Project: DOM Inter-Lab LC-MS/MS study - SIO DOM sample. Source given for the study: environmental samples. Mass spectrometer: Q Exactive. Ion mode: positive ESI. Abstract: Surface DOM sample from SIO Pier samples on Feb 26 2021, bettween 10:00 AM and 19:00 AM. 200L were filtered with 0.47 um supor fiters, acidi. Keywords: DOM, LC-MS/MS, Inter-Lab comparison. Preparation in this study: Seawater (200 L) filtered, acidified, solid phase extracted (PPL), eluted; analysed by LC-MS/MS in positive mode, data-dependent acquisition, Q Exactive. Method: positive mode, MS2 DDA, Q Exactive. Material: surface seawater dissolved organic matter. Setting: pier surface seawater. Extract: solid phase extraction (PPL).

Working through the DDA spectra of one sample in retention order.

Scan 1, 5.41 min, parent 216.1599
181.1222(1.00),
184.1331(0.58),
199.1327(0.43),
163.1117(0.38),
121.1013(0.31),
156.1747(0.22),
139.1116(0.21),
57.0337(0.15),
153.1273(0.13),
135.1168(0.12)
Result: The ion is C11H22NO3+. Confidence 1.00.
Peak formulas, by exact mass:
199.1327 C11H19O3+ loss of NH3
184.1331 C10H18NO2+ loss of CH4O
181.1222 C11H17O2+ loss of H2O + NH3
163.1117 C11H15O+ loss of 2 H2O + NH3
153.1273 C10H17O+ loss of CH5NO2
139.1116 C9H15O+ loss of C2H7NO2
135.1168 C10H15+ loss of CH7NO3
57.0337 C3H5O+

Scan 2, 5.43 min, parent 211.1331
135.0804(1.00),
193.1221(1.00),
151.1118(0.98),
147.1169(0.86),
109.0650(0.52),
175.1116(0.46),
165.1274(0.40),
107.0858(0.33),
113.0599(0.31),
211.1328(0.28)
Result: The ion is C12H19O3+. Confidence 1.00.
Peak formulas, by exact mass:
211.1328 C12H19O3+ precursor
193.1221 C12H17O2+ loss of H2O
175.1116 C12H15O+ loss of 2 H2O
165.1274 C11H17O+ loss of CH2O2
151.1118 C10H15O+ loss of C2H4O2
147.1169 C11H15+ loss of CH2O2 + H2O
135.0804 C9H11O+ loss of C3H8O2
113.0599 C6H9O2+ loss of C6H10O
109.0650 C7H9O+
107.0858 C8H11+

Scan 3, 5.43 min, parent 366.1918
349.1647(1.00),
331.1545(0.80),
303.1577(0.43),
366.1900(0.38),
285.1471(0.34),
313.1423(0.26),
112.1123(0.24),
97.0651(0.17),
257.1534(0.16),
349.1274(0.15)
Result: The ion is C19H28NO6+. Confidence 1.00.
Peak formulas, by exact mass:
366.1900 C19H28NO6+ precursor
349.1647 C19H25O6+ loss of NH3
331.1545 C19H23O5+ loss of H2O + NH3
257.1534 C17H21O2+
97.0651 C6H9O+

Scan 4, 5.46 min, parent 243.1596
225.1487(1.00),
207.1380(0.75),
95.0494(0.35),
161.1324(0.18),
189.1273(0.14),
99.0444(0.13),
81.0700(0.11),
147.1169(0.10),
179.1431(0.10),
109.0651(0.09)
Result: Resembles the [M+H-H2O]+ spectrum of FA 18:2;O3 (m/z 311.2217); the precursor differs by -C5H8. Ion formula C13H23O4+. The formula is firmer than the structure.
Peak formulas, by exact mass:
225.1487 C13H21O3+ loss of H2O
207.1380 C13H19O2+ loss of 2 H2O
189.1273 C13H17O+ loss of 3 H2O
161.1324 C12H17+ loss of CH6O4
147.1169 C11H15+ loss of C2H8O4
109.0651 C7H9O+
95.0494 C6H7O+
81.0700 C6H9+

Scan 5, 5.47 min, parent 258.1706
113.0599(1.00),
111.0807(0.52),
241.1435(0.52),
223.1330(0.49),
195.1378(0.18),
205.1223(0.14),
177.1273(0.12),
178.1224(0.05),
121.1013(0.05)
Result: The ion is C13H24NO4+. Class: Lactones. Confidence 1.00.
Peak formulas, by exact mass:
241.1435 C13H21O4+ loss of NH3
223.1330 C13H19O3+ loss of H2O + NH3
205.1223 C13H17O2+ loss of 2 H2O + NH3
195.1378 C12H19O2+ loss of CH5NO2
178.1224 C11H16NO+ loss of C2H8O3
177.1273 C12H17O+ loss of CH7NO3
113.0599 C6H9O2+
111.0807 C7H11O+

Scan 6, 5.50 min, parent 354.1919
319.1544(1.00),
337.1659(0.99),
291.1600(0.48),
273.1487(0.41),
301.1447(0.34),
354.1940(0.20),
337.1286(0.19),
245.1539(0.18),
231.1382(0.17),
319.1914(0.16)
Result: C18H28NO6+; most likely C18H24O6 as [M+NH4]+. No structure assigned. Confidence 0.97.
Peak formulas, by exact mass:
354.1940 C18H28NO6+ precursor
337.1659 C18H25O6+ loss of NH3
319.1544 C18H23O5+ loss of H2O + NH3
301.1447 C18H21O4+ loss of 2 H2O + NH3
291.1600 C17H23O4+ loss of CH5NO2
273.1487 C17H21O3+ loss of CH7NO3
245.1539 C16H21O2+
231.1382 C15H19O2+

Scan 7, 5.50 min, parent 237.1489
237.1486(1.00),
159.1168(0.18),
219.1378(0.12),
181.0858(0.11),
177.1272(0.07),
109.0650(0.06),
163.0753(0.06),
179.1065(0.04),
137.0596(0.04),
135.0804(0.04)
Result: The ion is C14H21O3+. Confidence 1.00.
Peak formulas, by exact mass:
237.1486 C14H21O3+ precursor
219.1378 C14H19O2+ loss of H2O
181.0858 C10H13O3+ loss of C4H8
179.1065 C11H15O2+ loss of C3H6O
177.1272 C12H17O+ loss of C2H4O2
163.0753 C10H11O2+ loss of C4H10O
159.1168 C12H15+ loss of C2H6O3
137.0596 C8H9O2+
135.0804 C9H11O+
109.0650 C7H9O+

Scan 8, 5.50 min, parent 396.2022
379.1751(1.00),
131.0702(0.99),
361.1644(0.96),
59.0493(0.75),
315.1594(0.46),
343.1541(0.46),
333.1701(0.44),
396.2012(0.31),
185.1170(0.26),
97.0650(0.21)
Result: C20H30NO7+; most likely C20H26O7 as [M+NH4]+. No structure assigned. Confidence 0.96.
Peak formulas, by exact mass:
396.2012 C20H30NO7+ precursor
379.1751 C20H27O7+ loss of NH3
361.1644 C20H25O6+ loss of H2O + NH3
343.1541 C20H23O5+ loss of 2 H2O + NH3
333.1701 C19H25O5+ loss of CH5NO2
315.1594 C19H23O4+ loss of CH7NO3
185.1170 C10H17O3+
131.0702 C6H11O3+
97.0650 C6H9O+
59.0493 C3H7O+

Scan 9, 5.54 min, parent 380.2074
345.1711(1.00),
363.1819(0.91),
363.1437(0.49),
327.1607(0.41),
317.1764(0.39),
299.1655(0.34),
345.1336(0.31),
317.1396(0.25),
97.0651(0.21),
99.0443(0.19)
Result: C20H30NO6+; most likely C20H26O6 as [M+NH4]+. No structure assigned. Confidence 0.93.
Peak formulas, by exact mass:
363.1819 C20H27O6+ loss of NH3
345.1711 C20H25O5+ loss of H2O + NH3
327.1607 C20H23O4+ loss of 2 H2O + NH3
317.1764 C19H25O4+ loss of CH5NO2
317.1396 C18H21O5+ loss of C2H9NO
299.1655 C19H23O3+ loss of CH7NO3
99.0443 C5H7O2+
97.0651 C6H9O+

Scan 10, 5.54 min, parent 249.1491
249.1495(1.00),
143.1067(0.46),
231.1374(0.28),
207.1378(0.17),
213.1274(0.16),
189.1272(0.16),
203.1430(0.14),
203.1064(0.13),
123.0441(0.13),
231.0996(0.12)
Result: The ion is C15H21O3+. Confidence 1.00.
Peak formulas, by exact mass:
249.1495 C15H21O3+ precursor
231.1374 C15H19O2+ loss of H2O
213.1274 C15H17O+ loss of 2 H2O
207.1378 C13H19O2+ loss of C2H2O
203.1430 C14H19O+ loss of CH2O2
203.1064 C13H15O2+ loss of C2H6O
189.1272 C13H17O+ loss of C2H4O2
143.1067 C8H15O2+
123.0441 C7H7O2+

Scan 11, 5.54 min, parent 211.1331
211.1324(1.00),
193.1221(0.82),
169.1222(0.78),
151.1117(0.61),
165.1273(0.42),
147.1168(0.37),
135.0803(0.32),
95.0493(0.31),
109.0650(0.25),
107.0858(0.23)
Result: C12H19O3+; most likely C12H18O3 as [M+H]+. No structure assigned. Confidence 0.77.
Peak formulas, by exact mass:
211.1324 C12H19O3+ precursor
193.1221 C12H17O2+ loss of H2O
169.1222 C10H17O2+ loss of C2H2O
165.1273 C11H17O+ loss of CH2O2
151.1117 C10H15O+ loss of C2H4O2
147.1168 C11H15+ loss of CH2O2 + H2O
135.0803 C9H11O+ loss of C3H8O2
109.0650 C7H9O+
107.0858 C8H11+
95.0493 C6H7O+

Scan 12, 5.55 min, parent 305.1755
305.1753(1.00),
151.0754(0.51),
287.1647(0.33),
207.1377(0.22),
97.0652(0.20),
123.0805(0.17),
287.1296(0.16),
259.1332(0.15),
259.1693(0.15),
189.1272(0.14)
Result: The ion is C18H25O4+. Confidence 0.99.
Peak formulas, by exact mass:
305.1753 C18H25O4+ precursor
287.1647 C18H23O3+ loss of H2O
259.1693 C17H23O2+ loss of CH2O2
259.1332 C16H19O3+ loss of C2H6O
207.1377 C13H19O2+ loss of C5H6O2
189.1272 C13H17O+
151.0754 C9H11O2+
97.0652 C6H9O+

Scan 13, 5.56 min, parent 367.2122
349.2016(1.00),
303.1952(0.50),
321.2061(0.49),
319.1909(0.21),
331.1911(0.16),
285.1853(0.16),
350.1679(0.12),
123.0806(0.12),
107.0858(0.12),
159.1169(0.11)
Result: The ion is C20H31O6+. Confidence 1.00.
Peak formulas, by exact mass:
349.2016 C20H29O5+ loss of H2O
331.1911 C20H27O4+ loss of 2 H2O
321.2061 C19H29O4+ loss of CH2O2
319.1909 C19H27O4+ loss of CH4O2
303.1952 C19H27O3+ loss of CH2O2 + H2O
285.1853 C19H25O2+ loss of CH6O4
159.1169 C12H15+
107.0858 C8H11+

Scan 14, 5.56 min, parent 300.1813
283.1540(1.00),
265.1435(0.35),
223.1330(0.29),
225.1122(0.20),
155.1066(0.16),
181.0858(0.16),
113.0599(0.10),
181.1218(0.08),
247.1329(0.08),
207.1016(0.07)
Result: C15H26NO5+; most likely C15H22O5 as [M+NH4]+. No structure assigned. Confidence 0.99.
Peak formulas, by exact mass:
283.1540 C15H23O5+ loss of NH3
265.1435 C15H21O4+ loss of H2O + NH3
247.1329 C15H19O3+ loss of 2 H2O + NH3
225.1122 C12H17O4+ loss of C3H9NO
223.1330 C13H19O3+ loss of C2H7NO2
207.1016 C12H15O3+ loss of C3H11NO2
181.1218 C11H17O2+
181.0858 C10H13O3+
155.1066 C9H15O2+
113.0599 C6H9O2+

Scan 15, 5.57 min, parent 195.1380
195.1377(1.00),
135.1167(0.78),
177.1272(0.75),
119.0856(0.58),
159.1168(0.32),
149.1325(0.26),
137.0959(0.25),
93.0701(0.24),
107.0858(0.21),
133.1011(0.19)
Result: The ion is C12H19O2+. Confidence 1.00.
Peak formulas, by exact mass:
195.1377 C12H19O2+ precursor
177.1272 C12H17O+ loss of H2O
159.1168 C12H15+ loss of 2 H2O
149.1325 C11H17+ loss of CH2O2
137.0959 C9H13O+ loss of C3H6O
135.1167 C10H15+ loss of C2H4O2
133.1011 C10H13+ loss of C2H6O2
119.0856 C9H11+ loss of C3H8O2
107.0858 C8H11+ loss of C4H8O2
93.0701 C7H9+

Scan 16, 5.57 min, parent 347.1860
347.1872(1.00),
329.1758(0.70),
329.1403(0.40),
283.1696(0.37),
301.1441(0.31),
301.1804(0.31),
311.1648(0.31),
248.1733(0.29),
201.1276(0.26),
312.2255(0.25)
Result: The ion is C20H27O5+. Confidence 1.00.
Peak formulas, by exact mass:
347.1872 C20H27O5+ precursor
329.1758 C20H25O4+ loss of H2O
311.1648 C20H23O3+ loss of 2 H2O
301.1804 C19H25O3+ loss of CH2O2
301.1441 C18H21O4+ loss of C2H6O
283.1696 C19H23O2+ loss of CH2O2 + H2O
201.1276 C14H17O+

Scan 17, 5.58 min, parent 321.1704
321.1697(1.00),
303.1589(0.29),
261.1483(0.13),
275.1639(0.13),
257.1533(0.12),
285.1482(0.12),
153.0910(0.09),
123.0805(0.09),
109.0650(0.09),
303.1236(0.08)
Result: C18H25O5+; most likely C18H24O5 as [M+H]+. No structure assigned. Confidence 0.84.
Peak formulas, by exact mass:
321.1697 C18H25O5+ precursor
303.1589 C18H23O4+ loss of H2O
285.1482 C18H21O3+ loss of 2 H2O
275.1639 C17H23O3+ loss of CH2O2
261.1483 C16H21O3+ loss of C2H4O2
257.1533 C17H21O2+ loss of CH2O2 + H2O
153.0910 C9H13O2+
109.0650 C7H9O+

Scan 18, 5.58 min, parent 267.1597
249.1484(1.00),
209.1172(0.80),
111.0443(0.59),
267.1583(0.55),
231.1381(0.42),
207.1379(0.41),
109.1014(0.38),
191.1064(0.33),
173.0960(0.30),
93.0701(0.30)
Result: C15H23O4+; most likely C15H22O4 as [M+H]+. No structure assigned. Confidence 0.78.
Peak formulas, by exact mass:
267.1583 C15H23O4+ precursor
249.1484 C15H21O3+ loss of H2O
231.1381 C15H19O2+ loss of 2 H2O
209.1172 C12H17O3+ loss of C3H6O
207.1379 C13H19O2+ loss of C2H4O2
191.1064 C12H15O2+ loss of C3H8O2
173.0960 C12H13O+ loss of C3H10O3
111.0443 C6H7O2+
109.1014 C8H13+
93.0701 C7H9+

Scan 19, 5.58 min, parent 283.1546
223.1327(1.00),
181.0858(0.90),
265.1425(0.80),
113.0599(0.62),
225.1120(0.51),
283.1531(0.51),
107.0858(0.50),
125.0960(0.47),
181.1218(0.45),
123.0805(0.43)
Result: The ion is C15H23O5+. Confidence 1.00. Co-elutes with 14, which gives this ion as a fragment: possibly formed in the source.
Peak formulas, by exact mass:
283.1531 C15H23O5+ precursor
225.1120 C12H17O4+ loss of C3H6O
223.1327 C13H19O3+ loss of C2H4O2
181.1218 C11H17O2+
181.0858 C10H13O3+
125.0960 C8H13O+
113.0599 C6H9O2+
107.0858 C8H11+

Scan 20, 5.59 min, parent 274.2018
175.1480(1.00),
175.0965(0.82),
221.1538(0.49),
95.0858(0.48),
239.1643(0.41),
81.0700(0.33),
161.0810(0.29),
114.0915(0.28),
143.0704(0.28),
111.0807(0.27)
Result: The ion is C14H28NO4+. Confidence 1.00.
Peak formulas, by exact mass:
239.1643 C14H23O3+ loss of H2O + NH3
221.1538 C14H21O2+ loss of 2 H2O + NH3
175.1480 C13H19+ loss of CH9NO4
175.0965 C8H15O4+ loss of C6H13N
161.0810 C7H13O4+
143.0704 C7H11O3+
111.0807 C7H11O+
95.0858 C7H11+
81.0700 C6H9+

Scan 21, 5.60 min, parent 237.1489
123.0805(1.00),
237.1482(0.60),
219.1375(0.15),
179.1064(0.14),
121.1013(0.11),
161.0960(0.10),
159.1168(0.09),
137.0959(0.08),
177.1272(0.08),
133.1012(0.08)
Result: The ion is C14H21O3+. Confidence 1.00.
Peak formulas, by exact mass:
237.1482 C14H21O3+ precursor
219.1375 C14H19O2+ loss of H2O
179.1064 C11H15O2+ loss of C3H6O
177.1272 C12H17O+ loss of C2H4O2
161.0960 C11H13O+ loss of C3H8O2
159.1168 C12H15+ loss of C2H6O3
137.0959 C9H13O+
133.1012 C10H13+

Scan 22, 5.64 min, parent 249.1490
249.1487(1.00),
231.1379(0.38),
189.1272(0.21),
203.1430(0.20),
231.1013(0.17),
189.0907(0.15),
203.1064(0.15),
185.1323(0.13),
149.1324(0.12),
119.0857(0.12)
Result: The ion is C15H21O3+. Class: Prenol lipids. Confidence 1.00.
Peak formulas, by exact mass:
249.1487 C15H21O3+ precursor
231.1379 C15H19O2+ loss of H2O
203.1430 C14H19O+ loss of CH2O2
203.1064 C13H15O2+ loss of C2H6O
189.1272 C13H17O+ loss of C2H4O2
189.0907 C12H13O2+ loss of C3H8O
185.1323 C14H17+ loss of CH2O2 + H2O
149.1324 C11H17+
119.0857 C9H11+

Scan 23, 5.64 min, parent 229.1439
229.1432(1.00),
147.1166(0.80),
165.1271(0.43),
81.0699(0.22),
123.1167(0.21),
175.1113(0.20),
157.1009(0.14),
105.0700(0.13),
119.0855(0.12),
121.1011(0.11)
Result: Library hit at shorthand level: FA 12:2;O2 | C12H20O4 | [M+H]+. (fatty acid).
Peak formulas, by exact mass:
229.1432 C12H21O4+ precursor
175.1113 C12H15O+ loss of 3 H2O
165.1271 C11H17O+ loss of CH2O2 + H2O
157.1009 C12H13+ loss of H8O4
147.1166 C11H15+ loss of CH6O4
123.1167 C9H15+
119.0855 C9H11+
105.0700 C8H9+
81.0699 C6H9+

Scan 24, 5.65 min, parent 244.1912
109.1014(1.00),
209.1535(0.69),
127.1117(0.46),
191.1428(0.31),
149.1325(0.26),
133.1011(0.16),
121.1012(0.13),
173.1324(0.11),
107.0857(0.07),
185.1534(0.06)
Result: C13H26NO3+; most likely C13H22O3 as [M+NH4]+. No structure assigned. Confidence 0.97.
Peak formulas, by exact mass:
209.1535 C13H21O2+ loss of H2O + NH3
191.1428 C13H19O+ loss of 2 H2O + NH3
185.1534 C11H21O2+ loss of C2H5NO
173.1324 C13H17+ loss of H9NO3
149.1325 C11H17+ loss of C2H9NO3
133.1011 C10H13+
127.1117 C8H15O+
109.1014 C8H13+
107.0857 C8H11+

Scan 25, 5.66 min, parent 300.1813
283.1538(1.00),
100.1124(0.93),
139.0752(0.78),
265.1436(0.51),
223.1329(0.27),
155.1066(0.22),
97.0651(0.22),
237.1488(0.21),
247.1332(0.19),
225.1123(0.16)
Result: The ion is C15H26NO5+. Confidence 1.00.
Peak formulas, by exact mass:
283.1538 C15H23O5+ loss of NH3
265.1436 C15H21O4+ loss of H2O + NH3
247.1332 C15H19O3+ loss of 2 H2O + NH3
237.1488 C14H21O3+ loss of CH5NO2
225.1123 C12H17O4+ loss of C3H9NO
223.1329 C13H19O3+ loss of C2H7NO2
155.1066 C9H15O2+
139.0752 C8H11O2+
97.0651 C6H9O+

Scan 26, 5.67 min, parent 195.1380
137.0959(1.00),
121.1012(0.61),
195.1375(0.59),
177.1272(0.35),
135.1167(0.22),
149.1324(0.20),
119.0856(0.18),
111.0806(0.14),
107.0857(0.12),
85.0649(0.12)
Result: The ion is C12H19O2+. Confidence 1.00.
Peak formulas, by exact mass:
195.1375 C12H19O2+ precursor
177.1272 C12H17O+ loss of H2O
149.1324 C11H17+ loss of CH2O2
137.0959 C9H13O+ loss of C3H6O
135.1167 C10H15+ loss of C2H4O2
119.0856 C9H11+ loss of C3H8O2
111.0806 C7H11O+ loss of C5H8O
107.0857 C8H11+ loss of C4H8O2
85.0649 C5H9O+

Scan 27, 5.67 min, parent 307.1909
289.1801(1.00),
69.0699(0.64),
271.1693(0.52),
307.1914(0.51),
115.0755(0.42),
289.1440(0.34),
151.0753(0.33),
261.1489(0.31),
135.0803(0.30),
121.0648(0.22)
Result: The ion is C18H27O4+. Confidence 1.00.
Peak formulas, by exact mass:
307.1914 C18H27O4+ precursor
289.1801 C18H25O3+ loss of H2O
271.1693 C18H23O2+ loss of 2 H2O
261.1489 C16H21O3+ loss of C2H6O
151.0753 C9H11O2+
135.0803 C9H11O+
121.0648 C8H9O+
115.0755 C6H11O2+
69.0699 C5H9+

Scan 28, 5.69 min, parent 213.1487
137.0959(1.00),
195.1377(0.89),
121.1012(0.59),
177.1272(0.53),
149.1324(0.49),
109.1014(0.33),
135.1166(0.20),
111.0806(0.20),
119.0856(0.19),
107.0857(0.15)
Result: Level 3: related to the [M+H]+ ion of gamma-Decalactone, CCCCCCC1CCC(=O)O1, with +C2H2O (+42.0106 Da). So [M+H]+ of C12H20O3. The link is tentative.
Peak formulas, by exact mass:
195.1377 C12H19O2+ loss of H2O
177.1272 C12H17O+ loss of 2 H2O
137.0959 C9H13O+ loss of C3H8O2
135.1166 C10H15+ loss of C2H6O3
119.0856 C9H11+ loss of C3H10O3
111.0806 C7H11O+
109.1014 C8H13+
107.0857 C8H11+

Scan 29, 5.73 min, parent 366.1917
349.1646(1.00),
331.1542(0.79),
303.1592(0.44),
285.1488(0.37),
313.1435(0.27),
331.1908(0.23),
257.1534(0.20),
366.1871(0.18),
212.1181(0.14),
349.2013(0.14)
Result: The ion is C19H28NO6+. Confidence 1.00.
Peak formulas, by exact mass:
349.1646 C19H25O6+ loss of NH3
331.1542 C19H23O5+ loss of H2O + NH3
313.1435 C19H21O4+ loss of 2 H2O + NH3
303.1592 C18H23O4+ loss of CH5NO2
285.1488 C18H21O3+ loss of CH7NO3
257.1534 C17H21O2+

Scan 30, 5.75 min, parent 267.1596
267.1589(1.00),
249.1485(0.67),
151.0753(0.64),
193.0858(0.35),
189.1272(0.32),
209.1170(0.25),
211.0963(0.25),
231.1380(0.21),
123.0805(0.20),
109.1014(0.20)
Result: The ion is C15H23O4+. Confidence 1.00.
Peak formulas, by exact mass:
267.1589 C15H23O4+ precursor
249.1485 C15H21O3+ loss of H2O
231.1380 C15H19O2+ loss of 2 H2O
211.0963 C11H15O4+ loss of C4H8
209.1170 C12H17O3+ loss of C3H6O
193.0858 C11H13O3+ loss of C4H10O
189.1272 C13H17O+ loss of C2H6O3
151.0753 C9H11O2+
109.1014 C8H13+
